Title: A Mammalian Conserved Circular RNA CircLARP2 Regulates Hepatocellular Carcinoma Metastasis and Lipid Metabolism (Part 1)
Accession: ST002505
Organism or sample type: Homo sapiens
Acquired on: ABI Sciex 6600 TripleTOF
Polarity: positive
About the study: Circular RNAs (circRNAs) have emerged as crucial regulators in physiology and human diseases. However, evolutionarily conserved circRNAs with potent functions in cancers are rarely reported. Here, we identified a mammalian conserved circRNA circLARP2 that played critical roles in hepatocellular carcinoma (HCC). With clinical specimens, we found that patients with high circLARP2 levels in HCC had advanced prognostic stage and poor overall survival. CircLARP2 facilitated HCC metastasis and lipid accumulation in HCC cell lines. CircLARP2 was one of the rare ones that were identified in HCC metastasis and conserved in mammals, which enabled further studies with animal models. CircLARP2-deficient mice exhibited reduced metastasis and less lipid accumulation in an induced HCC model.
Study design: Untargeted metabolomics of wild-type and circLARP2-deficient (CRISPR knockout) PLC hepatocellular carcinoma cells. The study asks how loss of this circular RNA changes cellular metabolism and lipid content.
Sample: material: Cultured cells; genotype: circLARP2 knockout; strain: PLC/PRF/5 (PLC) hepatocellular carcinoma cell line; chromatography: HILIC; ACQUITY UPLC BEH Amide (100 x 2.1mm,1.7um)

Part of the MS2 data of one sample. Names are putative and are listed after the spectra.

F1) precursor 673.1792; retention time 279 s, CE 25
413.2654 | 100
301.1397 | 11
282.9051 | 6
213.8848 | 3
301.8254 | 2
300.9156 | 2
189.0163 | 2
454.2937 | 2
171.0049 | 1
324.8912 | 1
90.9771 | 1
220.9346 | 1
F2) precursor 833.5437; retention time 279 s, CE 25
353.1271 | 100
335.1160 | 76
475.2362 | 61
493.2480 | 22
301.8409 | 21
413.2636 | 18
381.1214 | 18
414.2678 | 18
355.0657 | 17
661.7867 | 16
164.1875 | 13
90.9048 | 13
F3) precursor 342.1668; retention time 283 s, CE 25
301.1403 | 100 C16H22NaO4+ loss of C2H3N
189.0154 | 13 C8H6NaO4+
171.0055 | 11
90.9770 | 6
168.9635 | 5
152.9466 | 5
300.0618 | 5
170.9580 | 4
95.0859 | 3
283.2630 | 3
292.0423 | 3
301.8325 | 2
205.9583 | 2
342.1658 | 2 C18H25NNaO4+ precursor
111.1168 | 2
198.1176 | 2
82.9455 | 2
156.0948 | 2
F4) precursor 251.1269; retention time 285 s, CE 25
149.0231 | 100 C8H5O3+
233.1895 | 23
215.1789 | 20
121.1010 | 12 C9H13+
95.0858 | 11 C7H11+
135.0803 | 10 C9H11O+
133.1010 | 8 C10H13+
167.0338 | 8 C8H7O4+ loss of C6H12
81.0703 | 8 C6H9+
119.0856 | 7 C9H11+
93.0701 | 7 C7H9+
135.1166 | 7 C10H15+
107.0857 | 7 C8H11+
109.1013 | 7 C8H13+
127.1115 | 6 C8H15O+
113.0962 | 6 C7H13O+
149.0960 | 6 C10H13O+
147.1165 | 6 C11H15+
97.0651 | 5 C6H9O+
141.1272 | 5
79.0546 | 5 C6H7+
191.1796 | 5
131.0854 | 4 C10H11+
191.0689 | 4
149.1322 | 4 C11H17+
167.1428 | 4 C11H19O+ loss of C3O3
145.1010 | 4 C11H13+
159.1165 | 4
99.0809 | 4
95.0496 | 4
137.1323 | 4
105.0700 | 4
123.1165 | 4
161.1322 | 3
85.1016 | 3
137.0965 | 3
F5) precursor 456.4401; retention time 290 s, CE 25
456.4401 | 100 C28H58NO3+ precursor
200.2004 | 38 C12H26NO+
283.2625 | 29 C18H35O2+
415.2694 | 2
218.2111 | 1
88.0759 | 1
102.0914 | 1
F6) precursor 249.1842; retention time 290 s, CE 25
249.1861 | 100 C16H25O2+ precursor
231.1745 | 19 C16H23O+ loss of H2O
95.0859 | 16 C7H11+
107.0858 | 15 C8H11+
121.1014 | 12 C9H13+
137.0598 | 11 C8H9O2+
213.1629 | 11 C16H21+ loss of 2 H2O
147.1158 | 11
135.1166 | 10 C10H15+
231.2105 | 10
109.1014 | 10 C8H13+
231.1391 | 9
95.0494 | 9 C6H7O+
216.0726 | 9
203.1789 | 8 C15H23+ loss of CH2O2
203.1439 | 8 C14H19O+ loss of C2H6O
133.1006 | 8 C10H13+
90.9771 | 8
81.0702 | 7 C6H9+
189.1262 | 7
189.1632 | 7 C14H21+ loss of C2H4O2
93.0702 | 6 C7H9+
123.1165 | 6 C9H15+
118.9718 | 6
119.0854 | 6 C9H11+
165.1263 | 6
143.0858 | 6
171.1178 | 6 C13H15+ loss of C3H10O2
97.1019 | 5 C7H13+
172.1823 | 5
F7) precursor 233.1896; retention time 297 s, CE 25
233.1898 | 100 C16H25O+ precursor
215.1787 | 33 C16H23+ loss of H2O
164.9180 | 27
121.1013 | 21 C9H13+
135.1167 | 16 C10H15+ loss of C6H10O
100.0760 | 12
96.9220 | 12
95.0858 | 10 C7H11+
133.1012 | 10 C10H13+
159.1166 | 8 C12H15+ loss of C4H10O
135.0802 | 8 C9H11O+ loss of C7H14
173.0807 | 8
107.0860 | 7 C8H11+
81.0702 | 7 C6H9+
149.1324 | 7 C11H17+ loss of C5H8O
149.0958 | 6 C10H13O+ loss of C6H12
131.0853 | 6 C10H11+
119.0855 | 6 C9H11+
93.0700 | 6 C7H9+
173.1323 | 6 C13H17+ loss of C3H8O
145.1010 | 6 C11H13+ loss of C5H12O
109.1016 | 5 C8H13+
147.1169 | 5 C11H15+ loss of C5H10O
163.1486 | 4 C12H19+ loss of C4H6O
159.0643 | 4
163.1119 | 4 C11H15O+ loss of C5H10
91.0547 | 4 C7H7+
175.1478 | 4 C13H19+ loss of C3H6O
161.1319 | 4 C12H17+ loss of C4H8O
187.1475 | 3 C14H19+ loss of C2H6O
215.1434 | 3
117.0706 | 3 C9H9+
137.0601 | 3
123.1171 | 3 C9H15+
F8) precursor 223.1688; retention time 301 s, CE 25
223.1682 | 100 C14H23O2+ precursor
205.1581 | 33 C14H21O+ loss of H2O
187.1474 | 25 C14H19+ loss of 2 H2O
95.0857 | 21 C7H11+
121.1012 | 20 C9H13+
90.9769 | 17
109.1016 | 15 C8H13+
107.0860 | 14 C8H11+
97.0651 | 14 C6H9O+
85.0653 | 13 C5H9O+
163.1485 | 13 C12H19+ loss of C2H4O2
81.0703 | 13 C6H9+
147.1169 | 12 C11H15+ loss of C3H8O2
93.0700 | 12 C7H9+
200.9723 | 12
164.9200 | 12
205.1220 | 12
97.0080 | 11
109.0651 | 11 C7H9O+
135.0803 | 11 C9H11O+ loss of C5H12O
99.0809 | 11 C6H11O+
119.0856 | 11 C9H11+
182.9024 | 10
79.0548 | 10 C6H7+
159.9690 | 10
135.1169 | 9 C10H15+ loss of C4H8O2
133.1012 | 8 C10H13+ loss of C4H10O2
177.1632 | 8 C13H21+ loss of CH2O2
153.0907 | 8 C9H13O2+ loss of C5H10
85.1012 | 8 C6H13+
141.1268 | 8 C9H17O+ loss of C5H6O
123.0804 | 7 C8H11O+
149.0958 | 7 C10H13O+ loss of C4H10O
113.0965 | 7 C7H13O+
159.1162 | 7 C12H15+ loss of C2H8O2
187.1113 | 7
F9) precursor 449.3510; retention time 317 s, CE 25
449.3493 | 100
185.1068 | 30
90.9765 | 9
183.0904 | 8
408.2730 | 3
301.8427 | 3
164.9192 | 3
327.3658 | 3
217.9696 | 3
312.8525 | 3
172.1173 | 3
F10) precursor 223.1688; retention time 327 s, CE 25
223.1679 | 100 C14H23O2+ precursor
205.1578 | 31 C14H21O+ loss of H2O
187.1479 | 29 C14H19+ loss of 2 H2O
95.0856 | 23 C7H11+
121.1012 | 22 C9H13+
81.0703 | 17 C6H9+
107.0858 | 15 C8H11+
135.0802 | 15 C9H11O+ loss of C5H12O
159.9684 | 14
109.1012 | 14 C8H13+
90.9769 | 14
163.1478 | 14 C12H19+ loss of C2H4O2
97.0076 | 14
99.0805 | 12 C6H11O+
200.9718 | 12
97.0646 | 12 C6H9O+
93.0701 | 12 C7H9+
164.9202 | 12
133.1006 | 11 C10H13+ loss of C4H10O2
79.0545 | 11 C6H7+
147.1165 | 11 C11H15+ loss of C3H8O2
119.0855 | 11 C9H11+
205.1216 | 9
95.0491 | 9 C6H7O+
113.0961 | 9 C7H13O+
155.1424 | 9 C10H19O+ loss of C4H4O
123.0800 | 9 C8H11O+
135.1164 | 9 C10H15+ loss of C4H8O2
131.0847 | 9
182.9020 | 9
159.1165 | 8 C12H15+ loss of C2H8O2
149.0962 | 8 C10H13O+ loss of C4H10O
177.1273 | 8 C12H17O+ loss of C2H6O
109.0647 | 8 C7H9O+
139.1113 | 8 C9H15O+ loss of C5H8O
145.1004 | 7 C11H13+ loss of C3H10O2
F11) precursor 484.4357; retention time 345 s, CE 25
484.4360 | 100 C29H58NO4+ precursor
85.0288 | 46 C4H5O2+
425.3630 | 7 C26H49O4+ loss of C3H9N
288.9212 | 5
90.9767 | 4
301.8387 | 4
220.9346 | 3
133.1012 | 3 C10H13+
280.8909 | 3
377.2469 | 2
163.0894 | 2
310.2630 | 2
111.0444 | 2
327.6525 | 2
229.7618 | 2
85.1017 | 2
91.8954 | 2
107.9654 | 2
F12) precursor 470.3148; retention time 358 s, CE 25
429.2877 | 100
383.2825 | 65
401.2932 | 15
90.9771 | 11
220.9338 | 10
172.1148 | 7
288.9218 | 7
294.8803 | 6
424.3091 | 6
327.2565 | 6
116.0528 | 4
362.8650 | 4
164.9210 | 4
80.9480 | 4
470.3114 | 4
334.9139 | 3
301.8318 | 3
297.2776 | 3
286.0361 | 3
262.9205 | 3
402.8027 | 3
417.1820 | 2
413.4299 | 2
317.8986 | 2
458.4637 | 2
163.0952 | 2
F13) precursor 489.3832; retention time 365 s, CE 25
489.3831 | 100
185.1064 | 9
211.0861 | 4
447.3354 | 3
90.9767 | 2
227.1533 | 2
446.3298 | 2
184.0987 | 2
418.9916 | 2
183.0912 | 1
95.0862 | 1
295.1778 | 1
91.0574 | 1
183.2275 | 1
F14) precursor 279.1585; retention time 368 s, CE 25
149.0231 | 100 C8H5O3+
80.9483 | 100
95.0858 | 30 C7H11+
261.2208 | 29
243.2108 | 21
121.1012 | 21 C9H13+
81.0704 | 21 C6H9+
90.9771 | 18
109.1014 | 15 C8H13+
107.0858 | 13 C8H11+
123.1167 | 12 C9H15+
93.0701 | 12 C7H9+
135.0802 | 11 C9H11O+
149.0961 | 11 C10H13O+
135.1163 | 10 C10H15+
141.1274 | 10 C9H17O+
155.1426 | 9 C10H19O+
137.1325 | 8 C10H17+
147.1164 | 8 C11H15+
133.1016 | 8 C10H13+
219.2098 | 8
119.0853 | 7 C9H11+
161.1317 | 6 C12H17+
153.0906 | 6 C9H13O2+
97.0650 | 6 C6H9O+
83.0858 | 6 C6H11+
159.1165 | 5 C12H15+
131.0853 | 5 C10H11+
173.1320 | 5 C13H17+
163.1113 | 5 C11H15O+
145.1003 | 5 C11H13+
127.1117 | 5 C8H15O+
233.2257 | 5
195.1737 | 4 C13H23O+ loss of C3O3
167.1059 | 4 C10H15O2+
99.0808 | 4 C6H11O+
F15) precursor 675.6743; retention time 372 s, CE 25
338.3409 | 100 C22H44NO+
321.3145 | 27 C22H41O+
303.3040 | 18 C22H39+
97.1014 | 11 C7H13+
83.0859 | 8 C6H11+
95.0858 | 7 C7H11+
111.1168 | 7 C8H15+
135.1167 | 5 C10H15+
109.1013 | 5 C8H13+
149.1322 | 5 C11H17+
81.0703 | 5 C6H9+
114.0913 | 4 C6H12NO+
121.1011 | 4 C9H13+
128.1068 | 4 C7H14NO+
123.1168 | 4
163.1473 | 4
142.1225 | 3
100.0758 | 3
111.0808 | 3
177.1635 | 3
125.1323 | 3
85.1017 | 3
137.1321 | 3
254.2483 | 2
156.1374 | 2
240.2318 | 2
139.1115 | 2
212.2007 | 2
125.0959 | 2
226.2153 | 2
184.1690 | 2
153.1267 | 2
198.1845 | 2
170.1535 | 2
97.0649 | 2
107.0857 | 2
F16) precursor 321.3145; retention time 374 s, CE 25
321.3145 | 100 C22H41O+ precursor
303.3040 | 23 C22H39+ loss of H2O
97.1015 | 17 C7H13+
83.0859 | 14 C6H11+
95.0858 | 14 C7H11+
109.1013 | 11 C8H13+
81.0704 | 10 C6H9+
111.1169 | 10 C8H15+
135.1167 | 7 C10H15+
123.1168 | 7 C9H15+
149.1323 | 6 C11H17+
121.1012 | 6 C9H13+
137.1324 | 4 C10H17+
125.1325 | 4 C9H17+
163.1476 | 3 C12H19+
85.1015 | 2 C6H13+
111.0804 | 2 C7H11O+
151.1480 | 2 C11H19+
99.0808 | 2 C6H11O+
177.1634 | 2 C13H21+
107.0857 | 2 C8H11+
97.0649 | 1 C6H9O+
125.0962 | 1 C8H13O+
219.2108 | 1 C16H27+
207.2105 | 1 C15H27+
85.0649 | 1 C5H9O+
93.0699 | 1 C7H9+
165.1631 | 1 C12H21+
221.2258 | 1 C16H29+
113.0960 | 1 C7H13O+
139.1475 | 1 C10H19+
233.2259 | 1 C17H29+ loss of C5H12O
191.1787 | 1 C14H23+
179.1790 | 1 C13H23+
205.1944 | 1 C15H25+
127.1115 | 1
F17) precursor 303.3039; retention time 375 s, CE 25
303.3040 | 100 C22H39+ precursor
135.1167 | 18 C10H15+
121.1012 | 13 C9H13+
149.1323 | 12 C11H17+
95.0858 | 9 C7H11+
163.1480 | 7 C12H19+
81.0703 | 6 C6H9+
109.1013 | 5 C8H13+
107.0857 | 5 C8H11+
123.1168 | 4 C9H15+
177.1638 | 3 C13H21+
93.0703 | 3 C7H9+
97.1013 | 3 C7H13+
83.0859 | 3 C6H11+
191.1794 | 2 C14H23+
137.1323 | 2 C10H17+
247.2416 | 2 C18H31+ loss of C4H8
233.2262 | 2 C17H29+ loss of C5H10
221.2252 | 2
151.1480 | 2 C11H19+
205.1939 | 1
111.1166 | 1 C8H15+
219.2096 | 1
207.2108 | 1 C15H27+ loss of C7H12
90.9767 | 1
261.2565 | 1
165.1633 | 1 C12H21+
193.1945 | 1 C14H25+
79.0546 | 1
85.1015 | 1
179.1787 | 1
235.2405 | 1
F18) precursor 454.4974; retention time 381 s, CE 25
454.4977 | 100 C30H64NO+ precursor
258.2787 | 21 C16H36NO+
230.2474 | 20 C14H32NO+
413.2653 | 3
90.9769 | 1
212.2372 | 1 C14H30N+
240.2689 | 1 C16H34N+
95.0859 | 1 C7H11+
301.8466 | 1
301.8110 | 1
85.1015 | 1 C6H13+
354.8992 | 1
108.1034 | 1
141.1745 | 1
391.7117 | 1

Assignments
F1 (673.1792): No confident match or formula.
F2 (833.5437): Unassigned.
F3 (342.1668): Composition C18H25NNaO4+; not identified further. This ion alone may not settle the call. Estimated probability 0.94.
F4 (251.1269): Likely formula C14H18O4 ([M+H]+, ion C14H19O4+). Class: Benzene and substituted derivatives.
Ranked candidates for C14H18O4 [M+H]+: Diisopropyl phthalate, CC(C)OC(=O)c1ccccc1C(=O)OC(C)C, p=10%; Dipropyl phthalate, CCCOC(=O)c1ccccc1C(=O)OCCC, p=5%; Monohexyl Phthalate, CCCCCCOC(=O)c1ccccc1C(=O)O, p=3%; other, p=82%
F5 (456.4401): C28H58NO3+ fits the precursor and fragments; [M+H]+ of C28H57NO3. Structure not assigned.
F6 (249.1842): Composition C16H25O2+; not identified further. Estimated probability 1.00.
F7 (233.1896): Composition C16H25O+; not identified further. Estimated probability 1.00.
F8 (223.1688): Composition C14H23O2+; not identified further. Estimated probability 0.98.
F9 (449.3510): No annotation.
F10 (223.1688): Composition C14H23O2+; not identified further.
F11 (484.4357): Composition C29H58NO4+; not identified further. Estimated probability 0.99.
F12 (470.3148): Unassigned.
F13 (489.3832): Unknown.
F14 (279.1585): Likely formula C16H22O4 ([M+H]+, ion C16H23O4+). Estimated probability 1.00.
Ranked candidates for C16H22O4 [M+H]+: Dibutyl phthalate, CCCCOC(=O)c1ccccc1C(=O)OCCCC, p=12%; other, p=88%
F15 (675.6743): Composition C44H87N2O2+; not identified further. Estimated probability 0.99.
F16 (321.3145): Composition C22H41O+; not identified further. May be an in-source fragment.
F17 (303.3039): Composition C22H39+; not identified further. May be an in-source fragment.
F18 (454.4974): Composition C30H64NO+; not identified further. Estimated probability 0.99.
Ranked candidates for C30H63NO [M+H]+: N-tetradecylhexadecan-1-amine oxide, CCCCCCCCCCCCCCCC[NH+]([O-])CCCCCCCCCCCCCC, p=34%; other, p=66%
